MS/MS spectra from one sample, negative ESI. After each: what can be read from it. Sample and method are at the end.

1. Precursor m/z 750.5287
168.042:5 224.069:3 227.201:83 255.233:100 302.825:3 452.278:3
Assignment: Composition C39H77NO10P-; not identified further. Class: Glycerophospholipids. (p = 0.99). Elutes at 652 s. CE 30.
Annotated peaks: 168.042 C4H11NO4P-; 227.201 C14H27O2-; 255.233 C16H31O2-

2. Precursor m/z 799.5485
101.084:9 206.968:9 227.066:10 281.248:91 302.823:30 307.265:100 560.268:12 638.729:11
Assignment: Composition C44H80O10P-; not identified further. Class: Glycerophospholipids. (p = 0.95). Elutes at 648 s. CE 30.
Annotated peaks: 281.248 C18H33O2-; 307.265 C20H35O2-

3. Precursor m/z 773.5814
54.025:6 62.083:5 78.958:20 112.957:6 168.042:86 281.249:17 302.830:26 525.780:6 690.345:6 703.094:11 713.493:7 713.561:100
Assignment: Lipid: SM 36:2;O2 (C41H81N2O6P, [M+HCOO]-). Sum composition; the individual chains are not resolved. Elutes at 662 s. CE 30.
Annotated peaks: 168.042 C4H11NO4P-; 281.249 C18H33O2-; 713.561 C40H78N2O6P- (loss of C2H4O2)

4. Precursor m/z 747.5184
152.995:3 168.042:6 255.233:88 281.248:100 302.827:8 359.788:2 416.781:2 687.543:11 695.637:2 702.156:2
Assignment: Fragments are those of a phosphatidylglycerol (or its isomer BMP). Mass fits PG 16:0_18:1, C40H77O10P, as [M-H]-. Chain lengths come from the fragments; sn-positions and double-bond positions are open. Elutes at 619 s. CE 30.
Annotated peaks: 255.233 C16H31O2-; 281.248 C18H33O2-

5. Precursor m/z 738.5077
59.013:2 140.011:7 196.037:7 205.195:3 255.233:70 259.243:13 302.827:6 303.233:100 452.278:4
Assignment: Lipid: PE 16:0_20:4 (C41H74NO8P, [M-H]-). Elutes at 678 s. CE 30.
Annotated peaks: 140.011 C2H7NO4P-; 196.037 C5H11NO5P-; 255.233 C16H31O2-; 259.243 C19H31-; 303.233 C20H31O2-; 452.278 C21H43NO7P-

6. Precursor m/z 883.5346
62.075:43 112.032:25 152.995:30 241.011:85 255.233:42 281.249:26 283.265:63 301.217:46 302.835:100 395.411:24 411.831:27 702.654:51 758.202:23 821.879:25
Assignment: Lipid: PI 18:0_20:5 (C47H81O13P, [M-H]-). Elutes at 624 s. CE 30.
Annotated peaks: 152.995 C3H6O5P-; 241.011 C6H10O8P-; 255.233 C16H31O2-; 281.249 C18H33O2-; 283.265 C18H35O2-; 301.217 C20H29O2-

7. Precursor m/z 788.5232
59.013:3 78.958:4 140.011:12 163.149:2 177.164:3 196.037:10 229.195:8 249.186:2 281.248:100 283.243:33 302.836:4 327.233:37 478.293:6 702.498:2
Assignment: Head-group and chain ions give phosphatidylethanolamine: PE 18:1_22:6, C45H76NO8P, [M-H]-. Elutes at 662 s. CE 30.
Annotated peaks: 140.011 C2H7NO4P-; 196.037 C5H11NO5P-; 229.195 C17H25-; 281.248 C18H33O2-; 283.243 C21H31-; 327.233 C22H31O2-; 478.293 C23H45NO7P-

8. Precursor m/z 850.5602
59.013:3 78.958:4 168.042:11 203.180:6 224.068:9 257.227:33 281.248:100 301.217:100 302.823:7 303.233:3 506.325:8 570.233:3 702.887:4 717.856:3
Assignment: Ion C47H81NO10P-, likely [M+HCOO]- of C46H80NO8P; structure open. Class: Glycerophospholipids. (p = 0.93). Elutes at 616 s. CE 30.
Annotated peaks: 168.042 C8H8O4-•; 203.180 C15H23-; 224.068 C7H15NO5P-; 257.227 C19H29-; 281.248 C18H33O2-; 301.217 C20H29O2-; 506.325 C25H49NO7P-

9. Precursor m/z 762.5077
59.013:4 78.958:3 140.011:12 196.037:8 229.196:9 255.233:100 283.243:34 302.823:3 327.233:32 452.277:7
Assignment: Head-group and chain ions give phosphatidylethanolamine: PE 16:0_22:6, C43H74NO8P, [M-H]-. Elutes at 657 s. CE 30.
Annotated peaks: 140.011 C2H7NO4P-; 196.037 C5H11NO5P-; 229.196 C17H25-; 255.233 C16H31O2-; 283.243 C21H31-; 327.233 C22H31O2-; 452.277 C21H43NO7P-

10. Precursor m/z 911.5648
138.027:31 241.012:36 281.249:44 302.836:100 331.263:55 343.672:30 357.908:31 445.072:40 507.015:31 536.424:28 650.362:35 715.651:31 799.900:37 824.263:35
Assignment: Head-group and chain ions give phosphatidylinositol: PI 18:1_22:4, C49H85O13P, [M-H]-. Elutes at 659 s. CE 30.
Annotated peaks: 241.012 C6H10O8P-; 281.249 C18H33O2-; 331.263 C22H35O2-; 536.424 C36H56O3-•

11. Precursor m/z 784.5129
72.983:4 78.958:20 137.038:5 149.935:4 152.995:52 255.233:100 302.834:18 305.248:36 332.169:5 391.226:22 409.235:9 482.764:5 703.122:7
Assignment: Composition C42H75NO10P-; not identified further. Class: Glycerophospholipids. (p = 0.97). Elutes at 637 s. CE 30.
Annotated peaks: 152.995 C3H6O5P-; 255.233 C16H31O2-; 305.248 C20H33O2-; 391.226 C19H36O6P-; 409.235 C19H38O7P-

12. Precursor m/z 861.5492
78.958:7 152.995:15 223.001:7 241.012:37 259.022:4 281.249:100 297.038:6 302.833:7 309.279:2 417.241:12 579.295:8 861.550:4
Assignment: Level 3: PI 18:1_18:1 | C45H83O13P | [M-H]-. Elutes at 676 s. CE 30.
Annotated peaks: 152.995 C3H6O5P-; 223.001 C6H8O7P-; 241.012 C6H10O8P-; 259.022 C6H12O9P-; 281.249 C18H33O2-; 297.038 C9H14O9P-; 417.241 C21H38O6P-; 861.550 precursor

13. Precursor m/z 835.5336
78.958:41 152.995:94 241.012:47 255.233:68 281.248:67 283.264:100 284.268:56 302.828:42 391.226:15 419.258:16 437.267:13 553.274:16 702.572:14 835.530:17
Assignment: Level 3: PI 16:0_18:1 | C43H81O13P | [M-H]-. Chain lengths come from the fragments; sn-positions and double-bond positions are open. Elutes at 673 s. CE 30.
Annotated peaks: 152.995 C3H6O5P-; 241.012 C6H10O8P-; 255.233 C16H31O2-; 281.248 C18H33O2-; 283.264 C18H35O2-; 391.226 C19H36O6P-; 419.258 C28H35O3-; 437.267 C21H42O7P-; 835.530 precursor

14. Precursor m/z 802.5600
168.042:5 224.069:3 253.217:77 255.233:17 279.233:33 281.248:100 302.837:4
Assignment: Ion C43H81NO10P-, likely [M+HCOO]- of C42H80NO8P; structure open. Class: Glycerophospholipids. (p = 0.95). Elutes at 678 s. CE 30.
Annotated peaks: 168.042 C4H11NO4P-; 253.217 C16H29O2-; 255.233 C16H31O2-; 279.233 C18H31O2-; 281.248 C18H33O2-

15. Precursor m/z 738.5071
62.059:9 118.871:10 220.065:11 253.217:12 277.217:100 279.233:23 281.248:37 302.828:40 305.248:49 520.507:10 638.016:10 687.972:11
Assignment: Ion C41H73NO8P-, likely [M-H]- of C41H74NO8P; structure open. Class: Glycerophospholipids. (p = 0.96). Elutes at 632 s. CE 30.
Annotated peaks: 253.217 C16H29O2-; 277.217 C18H29O2-; 279.233 C18H31O2-; 281.248 C18H33O2-; 305.248 C20H33O2-

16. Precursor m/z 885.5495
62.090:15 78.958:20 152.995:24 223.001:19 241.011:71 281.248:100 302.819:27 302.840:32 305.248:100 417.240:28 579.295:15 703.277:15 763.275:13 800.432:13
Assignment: phosphatidylinositol; PI 18:1_20:3; C47H83O13P; [M-H]-. Chain lengths come from the fragments; sn-positions and double-bond positions are open. Elutes at 634 s. CE 30.
Annotated peaks: 152.995 C3H6O5P-; 223.001 C6H8O7P-; 241.011 C6H10O8P-; 281.248 C18H33O2-; 305.248 C20H33O2-; 417.240 C21H38O6P-; 579.295 C27H48O11P-

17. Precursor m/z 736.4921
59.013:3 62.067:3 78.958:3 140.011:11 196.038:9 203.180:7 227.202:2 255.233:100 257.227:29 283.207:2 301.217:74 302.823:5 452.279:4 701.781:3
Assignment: PE 16:0_20:5, C41H72NO8P, [M-H]-; phosphatidylethanolamine by its class-specific fragments. Elutes at 622 s. CE 30.
Annotated peaks: 140.011 C2H7NO4P-; 196.038 C5H11NO5P-; 203.180 C15H23-; 255.233 C16H31O2-; 257.227 C19H29-; 301.217 C20H29O2-

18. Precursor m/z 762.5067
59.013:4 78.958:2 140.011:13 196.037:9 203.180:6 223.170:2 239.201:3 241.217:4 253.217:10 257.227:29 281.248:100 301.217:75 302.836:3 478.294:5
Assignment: Head-group and chain ions give phosphatidylethanolamine: PE 18:1_20:5, C43H74NO8P, [M-H]-. Chain lengths come from the fragments; sn-positions and double-bond positions are open. Elutes at 626 s. CE 30.
Annotated peaks: 140.011 C2H7NO4P-; 196.037 C5H11NO5P-; 203.180 C15H23-; 241.217 C15H29O2-; 253.217 C16H29O2-; 257.227 C19H29-; 281.248 C18H33O2-; 301.217 C20H29O2-; 478.294 C23H45NO7P-

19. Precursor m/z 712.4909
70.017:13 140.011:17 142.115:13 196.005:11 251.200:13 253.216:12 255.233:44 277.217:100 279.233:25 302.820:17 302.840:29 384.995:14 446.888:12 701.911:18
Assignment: Fragments are those of a phosphatidylethanolamine. Mass fits PE 16:0_18:3, C39H72NO8P, as [M-H]-. Elutes at 628 s. CE 30.
Annotated peaks: 140.011 C2H7NO4P-; 253.216 C16H29O2-; 255.233 C16H31O2-; 277.217 C18H29O2-; 279.233 C18H31O2-

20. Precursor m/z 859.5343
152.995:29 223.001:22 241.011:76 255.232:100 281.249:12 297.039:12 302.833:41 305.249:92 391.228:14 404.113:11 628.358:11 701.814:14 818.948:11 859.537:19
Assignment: PI 16:0_20:3, C45H81O13P, [M-H]-; phosphatidylinositol by its class-specific fragments. Double-bond positions are not determined. Elutes at 623 s. CE 30.
Annotated peaks: 152.995 C3H6O5P-; 223.001 C6H8O7P-; 241.011 C6H10O8P-; 255.232 C16H31O2-; 281.249 C18H33O2-; 297.039 C9H14O9P-; 305.249 C20H33O2-; 391.228 C26H31O3-; 859.537 precursor

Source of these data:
Acquired on: Thermo Q Exactive HF-X Orbitrap
This injection: run type: pooled QC; method: data-dependent MS2, negative mode; material: Hep3B Cells; chromatography: Reversed phase; Thermo Accucore C30 (150 x 2.1mm,2.6um)
Title: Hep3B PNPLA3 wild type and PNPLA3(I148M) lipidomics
